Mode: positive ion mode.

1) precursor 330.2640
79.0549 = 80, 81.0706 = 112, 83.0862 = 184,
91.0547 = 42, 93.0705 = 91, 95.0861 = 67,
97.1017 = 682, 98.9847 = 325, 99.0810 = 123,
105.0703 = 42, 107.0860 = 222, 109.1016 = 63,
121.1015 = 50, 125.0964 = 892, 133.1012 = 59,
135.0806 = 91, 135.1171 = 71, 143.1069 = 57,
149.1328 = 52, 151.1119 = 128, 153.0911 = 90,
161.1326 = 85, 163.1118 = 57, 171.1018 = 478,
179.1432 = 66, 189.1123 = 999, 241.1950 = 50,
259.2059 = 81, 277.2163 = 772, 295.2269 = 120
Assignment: Likely formula C18H32O4 ([M+NH4]+, ion C18H36NO4+). Class: Fatty Acyls. Estimated probability 0.97. Observed at 5.1 min.
Fragment ions: 79.0549 = C6H7+; 81.0706 = C6H9+; 83.0862 = C6H11+; 91.0547 = C7H7+; 93.0705 = C7H9+; 95.0861 = C7H11+; 97.1017 = C7H13+; 99.0810 = C6H11O+; 105.0703 = C8H9+; 107.0860 = C8H11+; 109.1016 = C8H13+; 121.1015 = C9H13+; 125.0964 = C8H13O+; 133.1012 = C10H13+; 135.0806 = C9H11O+; 135.1171 = C10H15+; 143.1069 = C8H15O2+; 149.1328 = C11H17+; 151.1119 = C10H15O+; 153.0911 = C9H13O2+; 161.1326 = C12H17+; 163.1118 = C11H15O+; 171.1018 = C9H15O3+; 179.1432 = C12H19O+; 189.1123 = C9H17O4+; 259.2059 = C18H27O+; 295.2269 = C18H31O3+

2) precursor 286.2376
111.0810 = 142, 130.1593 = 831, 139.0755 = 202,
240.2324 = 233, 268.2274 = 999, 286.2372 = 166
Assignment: Likely formula C16H31NO3 ([M+H]+, ion C16H32NO3+). Estimated probability 0.99. Observed at 5.2 min.
Ranked candidates for C16H31NO3 [M+H]+: CCCCN(CCCC)C(=O)CCCCCCC(=O)O (in silico): 14%; 8-(octylamino)-8-oxooctanoic acid, CCCCCCCCNC(=O)CCCCCCC(=O)O: 5%; none of these: 81%
Fragment ions: 111.0810 = C7H11O+; 130.1593 = C8H20N+; 139.0755 = C8H11O2+; 240.2324 = C15H30NO+; 268.2274 = C16H30NO2+; 286.2372 = precursor

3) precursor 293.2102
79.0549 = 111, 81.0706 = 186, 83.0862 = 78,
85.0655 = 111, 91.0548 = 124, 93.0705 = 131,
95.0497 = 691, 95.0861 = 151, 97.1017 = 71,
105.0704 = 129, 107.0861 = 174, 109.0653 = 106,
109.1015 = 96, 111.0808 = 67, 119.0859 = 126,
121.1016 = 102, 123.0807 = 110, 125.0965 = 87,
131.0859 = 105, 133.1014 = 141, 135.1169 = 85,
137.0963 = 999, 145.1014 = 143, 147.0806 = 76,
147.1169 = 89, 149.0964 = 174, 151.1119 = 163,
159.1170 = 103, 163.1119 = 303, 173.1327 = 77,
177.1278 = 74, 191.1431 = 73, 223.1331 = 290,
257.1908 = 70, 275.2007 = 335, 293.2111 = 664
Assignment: Composition C18H29O3+; not identified further. Estimated probability 1.00. Observed at 5.2 min.
Fragment ions: 79.0549 = C6H7+; 81.0706 = C6H9+; 83.0862 = C6H11+; 85.0655 = C5H9O+; 91.0548 = C7H7+; 93.0705 = C7H9+; 95.0497 = C6H7O+; 95.0861 = C7H11+; 97.1017 = C7H13+; 105.0704 = C8H9+; 107.0861 = C8H11+; 109.0653 = C7H9O+; 109.1015 = C8H13+; 111.0808 = C7H11O+; 119.0859 = C9H11+; 121.1016 = C9H13+; 123.0807 = C8H11O+; 125.0965 = C8H13O+; 131.0859 = C10H11+; 133.1014 = C10H13+; 135.1169 = C10H15+; 137.0963 = C9H13O+; 145.1014 = C11H13+; 147.0806 = C10H11O+; 147.1169 = C11H15+; 149.0964 = C10H13O+; 151.1119 = C10H15O+; 159.1170 = C12H15+; 163.1119 = C11H15O+; 173.1327 = C13H17+; 177.1278 = C12H17O+; 191.1431 = C13H19O+; 223.1331 = C13H19O3+; 257.1908 = C18H25O+; 275.2007 = C18H27O2+; 293.2111 = precursor

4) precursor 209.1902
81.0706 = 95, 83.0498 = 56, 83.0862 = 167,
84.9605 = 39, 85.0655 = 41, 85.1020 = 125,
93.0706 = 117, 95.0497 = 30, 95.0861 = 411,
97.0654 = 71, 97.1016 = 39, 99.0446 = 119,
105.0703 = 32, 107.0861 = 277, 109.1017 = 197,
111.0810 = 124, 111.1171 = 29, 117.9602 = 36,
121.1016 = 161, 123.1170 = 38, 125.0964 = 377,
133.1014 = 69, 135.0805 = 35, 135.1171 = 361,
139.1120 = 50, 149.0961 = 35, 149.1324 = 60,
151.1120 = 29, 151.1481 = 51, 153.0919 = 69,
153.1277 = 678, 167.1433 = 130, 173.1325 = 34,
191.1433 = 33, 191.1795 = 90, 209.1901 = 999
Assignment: Composition C14H25O+; not identified further. Estimated probability 1.00. Observed at 5.2 min.
Fragment ions: 81.0706 = C6H9+; 83.0498 = C5H7O+; 83.0862 = C6H11+; 85.0655 = C5H9O+; 85.1020 = C6H13+; 93.0706 = C7H9+; 95.0497 = C6H7O+; 95.0861 = C7H11+; 97.0654 = C6H9O+; 97.1016 = C7H13+; 105.0703 = C8H9+; 107.0861 = C8H11+; 109.1017 = C8H13+; 111.0810 = C7H11O+; 111.1171 = C8H15+; 121.1016 = C9H13+; 123.1170 = C9H15+; 125.0964 = C8H13O+; 135.1171 = C10H15+; 139.1120 = C9H15O+; 149.1324 = C11H17+; 151.1120 = C10H15O+; 151.1481 = C11H19+; 153.1277 = C10H17O+; 167.1433 = C11H19O+; 191.1795 = C14H23+; 209.1901 = precursor

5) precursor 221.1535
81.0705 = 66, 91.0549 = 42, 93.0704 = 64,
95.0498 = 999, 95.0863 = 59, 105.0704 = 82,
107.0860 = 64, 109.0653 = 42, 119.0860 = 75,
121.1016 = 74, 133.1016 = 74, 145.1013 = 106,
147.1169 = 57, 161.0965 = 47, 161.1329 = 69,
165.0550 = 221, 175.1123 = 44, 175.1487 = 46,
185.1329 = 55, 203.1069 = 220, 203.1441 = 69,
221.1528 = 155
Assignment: Composition C14H21O2+; not identified further. Estimated probability 1.00. Observed at 5.2 min.
Fragment ions: 81.0705 = C6H9+; 91.0549 = C7H7+; 93.0704 = C7H9+; 95.0498 = C6H7O+; 95.0863 = C7H11+; 105.0704 = C8H9+; 107.0860 = C8H11+; 109.0653 = C7H9O+; 119.0860 = C9H11+; 121.1016 = C9H13+; 133.1016 = C10H13+; 145.1013 = C11H13+; 147.1169 = C11H15+; 161.0965 = C11H13O+; 161.1329 = C12H17+; 175.1123 = C12H15O+; 175.1487 = C13H19+; 185.1329 = C14H17+; 203.1441 = C14H19O+; 221.1528 = precursor

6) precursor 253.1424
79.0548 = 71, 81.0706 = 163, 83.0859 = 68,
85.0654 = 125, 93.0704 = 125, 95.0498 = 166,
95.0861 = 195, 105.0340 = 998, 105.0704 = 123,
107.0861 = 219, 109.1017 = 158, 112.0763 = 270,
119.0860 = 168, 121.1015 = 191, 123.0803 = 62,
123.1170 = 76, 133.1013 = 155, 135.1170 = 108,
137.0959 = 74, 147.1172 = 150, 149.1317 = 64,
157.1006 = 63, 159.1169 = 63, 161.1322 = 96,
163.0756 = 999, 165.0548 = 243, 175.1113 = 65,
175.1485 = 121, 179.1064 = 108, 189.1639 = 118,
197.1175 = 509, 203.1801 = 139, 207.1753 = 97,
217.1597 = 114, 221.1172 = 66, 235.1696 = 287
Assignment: Likely formula C14H20O4 ([M+H]+, ion C14H21O4+). Class: Benzene and substituted derivatives. Estimated probability 0.96. Observed at 5.3 min.
Fragment ions: 79.0548 = C6H7+; 81.0706 = C6H9+; 83.0859 = C6H11+; 85.0654 = C5H9O+; 93.0704 = C7H9+; 95.0498 = C6H7O+; 95.0861 = C7H11+; 105.0340 = C7H5O+; 105.0704 = C8H9+; 107.0861 = C8H11+; 109.1017 = C8H13+; 119.0860 = C9H11+; 121.1015 = C9H13+; 123.0803 = C8H11O+; 123.1170 = C9H15+; 133.1013 = C10H13+; 135.1170 = C10H15+; 137.0959 = C9H13O+; 147.1172 = C11H15+; 159.1169 = C12H15+; 161.1322 = C12H17+; 163.0756 = C10H11O2+; 165.0548 = C9H9O3+; 175.1485 = C13H19+; 197.1175 = C11H17O3+

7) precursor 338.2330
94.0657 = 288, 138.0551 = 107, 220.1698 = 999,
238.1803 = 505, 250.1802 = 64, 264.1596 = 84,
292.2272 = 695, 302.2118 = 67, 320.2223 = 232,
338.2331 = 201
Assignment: Likely formula C19H31NO4 ([M+H]+, ion C19H32NO4+). Estimated probability 0.99. Observed at 5.3 min.
Fragment ions: 94.0657 = C6H8N+; 138.0551 = C7H8NO2+; 220.1698 = C14H22NO+; 238.1803 = C14H24NO2+; 264.1596 = C15H22NO3+; 302.2118 = C19H28NO2+; 320.2223 = C19H30NO3+; 338.2331 = precursor

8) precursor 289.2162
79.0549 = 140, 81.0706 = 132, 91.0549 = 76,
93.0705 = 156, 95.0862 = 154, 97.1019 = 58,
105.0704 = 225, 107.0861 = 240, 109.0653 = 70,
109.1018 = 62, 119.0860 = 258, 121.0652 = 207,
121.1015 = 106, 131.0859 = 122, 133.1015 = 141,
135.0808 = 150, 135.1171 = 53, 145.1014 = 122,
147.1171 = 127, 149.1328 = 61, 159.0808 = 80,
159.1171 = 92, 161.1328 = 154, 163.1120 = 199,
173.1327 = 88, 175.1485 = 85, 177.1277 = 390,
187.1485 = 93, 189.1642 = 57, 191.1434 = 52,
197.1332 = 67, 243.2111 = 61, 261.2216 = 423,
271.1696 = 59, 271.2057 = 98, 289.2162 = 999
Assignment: Composition C19H29O2+; not identified further. Estimated probability 1.00. Observed at 5.3 min.
Fragment ions: 79.0549 = C6H7+; 81.0706 = C6H9+; 91.0549 = C7H7+; 93.0705 = C7H9+; 95.0862 = C7H11+; 97.1019 = C7H13+; 105.0704 = C8H9+; 107.0861 = C8H11+; 109.0653 = C7H9O+; 109.1018 = C8H13+; 119.0860 = C9H11+; 121.0652 = C8H9O+; 121.1015 = C9H13+; 131.0859 = C10H11+; 133.1015 = C10H13+; 135.0808 = C9H11O+; 135.1171 = C10H15+; 145.1014 = C11H13+; 147.1171 = C11H15+; 149.1328 = C11H17+; 159.0808 = C11H11O+; 159.1171 = C12H15+; 161.1328 = C12H17+; 163.1120 = C11H15O+; 173.1327 = C13H17+; 175.1485 = C13H19+; 177.1277 = C12H17O+; 187.1485 = C14H19+; 189.1642 = C14H21+; 191.1434 = C13H19O+; 243.2111 = C18H27+; 261.2216 = C18H29O+; 289.2162 = precursor

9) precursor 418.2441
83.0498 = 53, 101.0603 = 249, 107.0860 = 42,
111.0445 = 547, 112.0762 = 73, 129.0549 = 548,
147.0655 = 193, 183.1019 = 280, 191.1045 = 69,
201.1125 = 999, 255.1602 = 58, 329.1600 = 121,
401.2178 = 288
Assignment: Composition C20H36NO8+; not identified further. Estimated probability 1.00. Observed at 5.3 min.
Fragment ions: 83.0498 = C5H7O+; 101.0603 = C5H9O2+; 107.0860 = C8H11+; 111.0445 = C6H7O2+; 129.0549 = C6H9O3+; 147.0655 = C6H11O4+; 183.1019 = C10H15O3+; 201.1125 = C10H17O4+; 255.1602 = C14H23O4+; 329.1600 = C16H25O7+; 401.2178 = C20H33O8+

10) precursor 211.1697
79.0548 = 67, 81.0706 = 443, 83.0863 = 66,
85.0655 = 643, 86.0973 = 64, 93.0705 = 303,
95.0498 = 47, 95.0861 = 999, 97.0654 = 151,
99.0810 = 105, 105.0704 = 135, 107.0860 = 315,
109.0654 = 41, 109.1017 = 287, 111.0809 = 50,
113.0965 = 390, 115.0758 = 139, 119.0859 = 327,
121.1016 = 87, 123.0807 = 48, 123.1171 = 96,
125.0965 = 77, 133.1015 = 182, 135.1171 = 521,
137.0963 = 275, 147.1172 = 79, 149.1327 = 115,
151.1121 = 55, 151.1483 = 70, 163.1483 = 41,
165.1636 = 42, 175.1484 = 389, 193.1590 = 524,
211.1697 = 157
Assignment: Likely formula C13H22O2 ([M+H]+, ion C13H23O2+). Estimated probability 0.78. Observed at 5.3 min.
Fragment ions: 79.0548 = C6H7+; 81.0706 = C6H9+; 83.0863 = C6H11+; 85.0655 = C5H9O+; 93.0705 = C7H9+; 95.0498 = C6H7O+; 95.0861 = C7H11+; 97.0654 = C6H9O+; 99.0810 = C6H11O+; 105.0704 = C8H9+; 107.0860 = C8H11+; 109.0654 = C7H9O+; 109.1017 = C8H13+; 111.0809 = C7H11O+; 113.0965 = C7H13O+; 115.0758 = C6H11O2+; 121.1016 = C9H13+; 123.0807 = C8H11O+; 123.1171 = C9H15+; 125.0965 = C8H13O+; 133.1015 = C10H13+; 135.1171 = C10H15+; 137.0963 = C9H13O+; 147.1172 = C11H15+; 149.1327 = C11H17+; 151.1121 = C10H15O+; 151.1483 = C11H19+; 163.1483 = C12H19+; 165.1636 = C12H21+; 175.1484 = C13H19+; 193.1590 = C13H21O+; 211.1697 = precursor

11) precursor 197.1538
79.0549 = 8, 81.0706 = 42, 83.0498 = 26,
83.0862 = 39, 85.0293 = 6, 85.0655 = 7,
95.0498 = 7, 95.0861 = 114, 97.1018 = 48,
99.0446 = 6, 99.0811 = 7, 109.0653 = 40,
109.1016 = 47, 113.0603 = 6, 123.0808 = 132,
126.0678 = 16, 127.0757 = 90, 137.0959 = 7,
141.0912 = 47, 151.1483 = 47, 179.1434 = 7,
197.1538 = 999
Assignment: Composition C12H21O2+; not identified further. Estimated probability 1.00. Observed at 5.3 min.
Fragment ions: 79.0549 = C6H7+; 81.0706 = C6H9+; 83.0498 = C5H7O+; 83.0862 = C6H11+; 85.0293 = C4H5O2+; 85.0655 = C5H9O+; 95.0498 = C6H7O+; 95.0861 = C7H11+; 97.1018 = C7H13+; 99.0446 = C5H7O2+; 99.0811 = C6H11O+; 109.0653 = C7H9O+; 109.1016 = C8H13+; 113.0603 = C6H9O2+; 123.0808 = C8H11O+; 127.0757 = C7H11O2+; 137.0959 = C9H13O+; 141.0912 = C8H13O2+; 151.1483 = C11H19+; 179.1434 = C12H19O+; 197.1538 = precursor

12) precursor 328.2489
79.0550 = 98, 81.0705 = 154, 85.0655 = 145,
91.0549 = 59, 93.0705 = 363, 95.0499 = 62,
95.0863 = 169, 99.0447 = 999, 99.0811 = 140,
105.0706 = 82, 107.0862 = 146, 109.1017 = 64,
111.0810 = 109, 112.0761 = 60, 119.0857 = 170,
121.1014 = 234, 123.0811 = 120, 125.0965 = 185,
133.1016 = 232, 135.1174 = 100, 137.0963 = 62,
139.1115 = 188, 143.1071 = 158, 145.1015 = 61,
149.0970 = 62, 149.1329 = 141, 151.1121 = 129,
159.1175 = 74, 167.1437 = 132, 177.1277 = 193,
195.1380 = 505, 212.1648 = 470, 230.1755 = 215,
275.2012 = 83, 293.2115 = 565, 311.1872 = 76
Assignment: Composition C18H34NO4+; not identified further. Estimated probability 0.99. Observed at 5.4 min.
Fragment ions: 79.0550 = C6H7+; 81.0705 = C6H9+; 85.0655 = C5H9O+; 91.0549 = C7H7+; 93.0705 = C7H9+; 95.0499 = C6H7O+; 95.0863 = C7H11+; 99.0447 = C5H7O2+; 99.0811 = C6H11O+; 105.0706 = C8H9+; 107.0862 = C8H11+; 109.1017 = C8H13+; 111.0810 = C7H11O+; 119.0857 = C9H11+; 121.1014 = C9H13+; 123.0811 = C8H11O+; 125.0965 = C8H13O+; 133.1016 = C10H13+; 135.1174 = C10H15+; 137.0963 = C9H13O+; 139.1115 = C9H15O+; 143.1071 = C8H15O2+; 145.1015 = C11H13+; 149.0970 = C10H13O+; 149.1329 = C11H17+; 151.1121 = C10H15O+; 159.1175 = C12H15+; 167.1437 = C11H19O+; 177.1277 = C12H17O+; 195.1380 = C12H19O2+; 212.1648 = C12H22NO2+; 230.1755 = C12H24NO3+; 275.2012 = C18H27O2+; 293.2115 = C18H29O3+

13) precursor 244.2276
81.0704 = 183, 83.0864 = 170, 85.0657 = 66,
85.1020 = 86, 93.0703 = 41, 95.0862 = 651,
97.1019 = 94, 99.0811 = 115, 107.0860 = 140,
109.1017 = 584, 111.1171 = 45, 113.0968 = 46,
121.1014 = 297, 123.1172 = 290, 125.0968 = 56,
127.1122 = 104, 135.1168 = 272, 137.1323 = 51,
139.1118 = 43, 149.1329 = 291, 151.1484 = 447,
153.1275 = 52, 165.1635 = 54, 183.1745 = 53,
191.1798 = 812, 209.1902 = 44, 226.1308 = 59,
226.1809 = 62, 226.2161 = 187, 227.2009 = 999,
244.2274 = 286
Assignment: Composition C14H30NO2+; not identified further. Estimated probability 1.00. Observed at 5.4 min.
Fragment ions: 81.0704 = C6H9+; 83.0864 = C6H11+; 85.0657 = C5H9O+; 85.1020 = C6H13+; 93.0703 = C7H9+; 95.0862 = C7H11+; 97.1019 = C7H13+; 99.0811 = C6H11O+; 107.0860 = C8H11+; 109.1017 = C8H13+; 111.1171 = C8H15+; 113.0968 = C7H13O+; 121.1014 = C9H13+; 123.1172 = C9H15+; 125.0968 = C8H13O+; 127.1122 = C8H15O+; 149.1329 = C11H17+; 151.1484 = C11H19+; 183.1745 = C12H23O+; 191.1798 = C14H23+; 209.1902 = C14H25O+; 227.2009 = C14H27O2+; 244.2274 = precursor

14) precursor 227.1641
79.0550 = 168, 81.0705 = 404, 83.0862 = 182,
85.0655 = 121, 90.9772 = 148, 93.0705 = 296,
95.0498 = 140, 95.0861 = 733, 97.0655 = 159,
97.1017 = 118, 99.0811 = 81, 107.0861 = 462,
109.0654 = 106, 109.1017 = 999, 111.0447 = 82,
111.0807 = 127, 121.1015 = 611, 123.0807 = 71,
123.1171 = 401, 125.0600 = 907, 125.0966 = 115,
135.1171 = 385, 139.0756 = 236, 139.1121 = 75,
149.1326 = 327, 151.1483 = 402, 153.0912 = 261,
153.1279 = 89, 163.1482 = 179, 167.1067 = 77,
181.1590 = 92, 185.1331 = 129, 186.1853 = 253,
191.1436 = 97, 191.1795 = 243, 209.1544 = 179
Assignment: Composition C13H23O3+; not identified further. Estimated probability 1.00. Observed at 5.5 min.
Fragment ions: 79.0550 = C6H7+; 81.0705 = C6H9+; 83.0862 = C6H11+; 85.0655 = C5H9O+; 93.0705 = C7H9+; 95.0498 = C6H7O+; 95.0861 = C7H11+; 97.0655 = C6H9O+; 97.1017 = C7H13+; 99.0811 = C6H11O+; 107.0861 = C8H11+; 109.0654 = C7H9O+; 109.1017 = C8H13+; 111.0447 = C6H7O2+; 111.0807 = C7H11O+; 121.1015 = C9H13+; 123.0807 = C8H11O+; 123.1171 = C9H15+; 125.0600 = C7H9O2+; 125.0966 = C8H13O+; 135.1171 = C10H15+; 139.0756 = C8H11O2+; 139.1121 = C9H15O+; 149.1326 = C11H17+; 151.1483 = C11H19+; 153.0912 = C9H13O2+; 153.1279 = C10H17O+; 163.1482 = C12H19+; 167.1067 = C10H15O2+; 181.1590 = C12H21O+; 191.1436 = C13H19O+; 209.1544 = C13H21O2+

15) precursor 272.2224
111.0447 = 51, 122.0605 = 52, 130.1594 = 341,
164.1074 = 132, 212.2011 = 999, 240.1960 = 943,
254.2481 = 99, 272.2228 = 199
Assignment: Composition C15H30NO3+; not identified further. Class: Fatty Acyls. Estimated probability 1.00. Observed at 5.5 min.
Fragment ions: 111.0447 = C6H7O2+; 122.0605 = C7H8NO+; 130.1594 = C8H20N+; 212.2011 = C13H26NO+; 240.1960 = C14H26NO2+; 272.2228 = precursor

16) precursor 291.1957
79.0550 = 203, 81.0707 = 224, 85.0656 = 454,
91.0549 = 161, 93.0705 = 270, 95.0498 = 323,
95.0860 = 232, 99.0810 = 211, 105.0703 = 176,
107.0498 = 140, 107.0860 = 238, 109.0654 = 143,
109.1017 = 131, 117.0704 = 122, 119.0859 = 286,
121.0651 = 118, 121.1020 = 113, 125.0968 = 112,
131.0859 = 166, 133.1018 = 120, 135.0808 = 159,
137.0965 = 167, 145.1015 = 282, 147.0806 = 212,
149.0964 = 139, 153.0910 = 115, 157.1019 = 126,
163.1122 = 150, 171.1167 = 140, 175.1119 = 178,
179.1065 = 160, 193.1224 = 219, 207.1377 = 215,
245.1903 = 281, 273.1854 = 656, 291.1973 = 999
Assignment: Composition C18H27O3+; not identified further. Estimated probability 1.00. Observed at 5.5 min.
Fragment ions: 79.0550 = C6H7+; 81.0707 = C6H9+; 85.0656 = C5H9O+; 91.0549 = C7H7+; 93.0705 = C7H9+; 95.0498 = C6H7O+; 95.0860 = C7H11+; 99.0810 = C6H11O+; 105.0703 = C8H9+; 107.0498 = C7H7O+; 107.0860 = C8H11+; 109.0654 = C7H9O+; 109.1017 = C8H13+; 117.0704 = C9H9+; 119.0859 = C9H11+; 121.0651 = C8H9O+; 121.1020 = C9H13+; 125.0968 = C8H13O+; 131.0859 = C10H11+; 133.1018 = C10H13+; 135.0808 = C9H11O+; 137.0965 = C9H13O+; 145.1015 = C11H13+; 147.0806 = C10H11O+; 149.0964 = C10H13O+; 153.0910 = C9H13O2+; 157.1019 = C12H13+; 163.1122 = C11H15O+; 171.1167 = C13H15+; 175.1119 = C12H15O+; 193.1224 = C12H17O2+; 245.1903 = C17H25O+; 273.1854 = C18H25O2+; 291.1973 = precursor

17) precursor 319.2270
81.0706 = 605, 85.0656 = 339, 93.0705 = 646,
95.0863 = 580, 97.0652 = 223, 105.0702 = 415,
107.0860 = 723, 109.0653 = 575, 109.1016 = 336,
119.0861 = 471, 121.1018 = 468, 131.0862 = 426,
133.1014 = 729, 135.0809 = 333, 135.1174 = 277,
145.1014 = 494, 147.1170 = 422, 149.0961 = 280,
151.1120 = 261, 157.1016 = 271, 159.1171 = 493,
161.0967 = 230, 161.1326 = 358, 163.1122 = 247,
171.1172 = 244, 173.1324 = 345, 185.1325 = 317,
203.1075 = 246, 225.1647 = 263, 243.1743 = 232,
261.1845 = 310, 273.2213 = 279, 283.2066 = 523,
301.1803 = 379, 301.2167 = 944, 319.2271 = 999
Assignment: Composition C20H31O3+; not identified further. Estimated probability 1.00. Observed at 5.5 min.
Fragment ions: 81.0706 = C6H9+; 85.0656 = C5H9O+; 93.0705 = C7H9+; 95.0863 = C7H11+; 97.0652 = C6H9O+; 105.0702 = C8H9+; 107.0860 = C8H11+; 109.0653 = C7H9O+; 109.1016 = C8H13+; 119.0861 = C9H11+; 121.1018 = C9H13+; 131.0862 = C10H11+; 133.1014 = C10H13+; 135.0809 = C9H11O+; 135.1174 = C10H15+; 145.1014 = C11H13+; 147.1170 = C11H15+; 149.0961 = C10H13O+; 151.1120 = C10H15O+; 157.1016 = C12H13+; 159.1171 = C12H15+; 161.0967 = C11H13O+; 161.1326 = C12H17+; 163.1122 = C11H15O+; 171.1172 = C13H15+; 173.1324 = C13H17+; 185.1325 = C14H17+; 203.1075 = C13H15O2+; 225.1647 = C17H21+; 283.2066 = C20H27O+; 301.2167 = C20H29O2+; 319.2271 = precursor

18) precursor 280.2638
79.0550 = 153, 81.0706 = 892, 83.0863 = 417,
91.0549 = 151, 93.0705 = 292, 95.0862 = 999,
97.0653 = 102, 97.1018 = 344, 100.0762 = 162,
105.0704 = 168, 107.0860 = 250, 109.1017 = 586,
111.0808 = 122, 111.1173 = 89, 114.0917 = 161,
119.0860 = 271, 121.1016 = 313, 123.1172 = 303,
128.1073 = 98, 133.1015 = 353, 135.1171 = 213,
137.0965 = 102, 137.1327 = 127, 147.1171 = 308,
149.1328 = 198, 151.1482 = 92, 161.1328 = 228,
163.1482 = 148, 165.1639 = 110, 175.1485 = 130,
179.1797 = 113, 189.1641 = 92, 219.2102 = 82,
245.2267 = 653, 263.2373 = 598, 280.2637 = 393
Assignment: Composition C18H34NO+; not identified further. Class: Fatty Acyls. Estimated probability 0.99. Observed at 5.6 min.
Fragment ions: 79.0550 = C6H7+; 81.0706 = C6H9+; 83.0863 = C6H11+; 91.0549 = C7H7+; 93.0705 = C7H9+; 95.0862 = C7H11+; 97.0653 = C6H9O+; 97.1018 = C7H13+; 100.0762 = C5H10NO+; 105.0704 = C8H9+; 107.0860 = C8H11+; 109.1017 = C8H13+; 111.0808 = C7H11O+; 111.1173 = C8H15+; 114.0917 = C6H12NO+; 119.0860 = C9H11+; 121.1016 = C9H13+; 123.1172 = C9H15+; 128.1073 = C7H14NO+; 133.1015 = C10H13+; 135.1171 = C10H15+; 137.0965 = C9H13O+; 137.1327 = C10H17+; 147.1171 = C11H15+; 149.1328 = C11H17+; 151.1482 = C11H19+; 163.1482 = C12H19+; 165.1639 = C12H21+; 179.1797 = C13H23+; 245.2267 = C18H29+; 263.2373 = C18H31O+; 280.2637 = precursor

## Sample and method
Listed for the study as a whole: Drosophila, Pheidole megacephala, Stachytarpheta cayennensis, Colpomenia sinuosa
MS platform: Q Exactive
Preparation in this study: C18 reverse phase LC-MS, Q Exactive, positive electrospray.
Latitude and longitude as deposited: 21.64 N, 158.07 W
Material: seawater dissolved organic matter
Extract: methanol (100%)
Method: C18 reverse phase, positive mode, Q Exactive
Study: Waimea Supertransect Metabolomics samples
